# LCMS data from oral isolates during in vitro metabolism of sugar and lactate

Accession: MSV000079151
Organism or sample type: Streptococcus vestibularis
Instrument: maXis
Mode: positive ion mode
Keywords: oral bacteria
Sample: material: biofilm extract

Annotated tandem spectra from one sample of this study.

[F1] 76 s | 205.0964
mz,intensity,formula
188.0703,999,C11H10NO2+
118.0634,370,C8H8N+
144.0790,240,C10H10N+
146.0589,180,C9H8NO+
143.0705,172,
130.0628,163,
159.0901,161,C10H11N2+
152.9883,147,
132.0804,139,C9H10N+
189.0749,132,
170.0582,129,C11H8NO+
142.0580,98,
142.9502,78,
114.0892,74,
Best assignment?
C11H12N2O2, [M+H]+: Tryptophan or an isomer (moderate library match). NC(Cc1c[nH]c2ccccc12)C(=O)O. Belongs to Organoheterocyclic compounds > Indoles and derivatives.

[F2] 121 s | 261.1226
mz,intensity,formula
261.1223,999,C14H17N2O3+ precursor
136.0741,326,C8H10NO+
107.0489,197,C7H7O+
155.0795,140,C7H11N2O2+
154.0727,113,
219.1087,103,
233.1262,85,C13H17N2O2+
119.0492,62,C8H7O+
98.0603,58,C5H8NO+
113.0702,44,C5H9N2O+
147.0430,40,C9H7O2+
118.0602,33,
108.0514,32,
137.0754,30,
Which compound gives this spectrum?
Formula C14H16N2O3, ion [M+H]+. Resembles cyclo(tyrosyl-prolyl) (c1cc(O)ccc1CC1N=C(O)C2CCCN2C1=O) but not peak for peak; possibly an isomer. Compound class: Organic acids and derivatives > Carboxylic acids and derivatives.

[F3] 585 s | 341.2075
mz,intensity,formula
341.2086,999,C20H30NaO3+ precursor
163.0747,152,C10H11O2+
105.0338,74,C7H5O+
339.1875,26,
327.2033,20,
238.9600,19,
313.1061,19,
158.9335,18,
97.9923,18,
106.0354,18,
164.0803,18,
229.1292,18,
253.1821,18,C15H25O3+
246.0353,17,
Identity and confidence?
Ion formula C20H30NaO3+; adduct and structure open. This ion alone may not settle the call. Confidence 0.93.
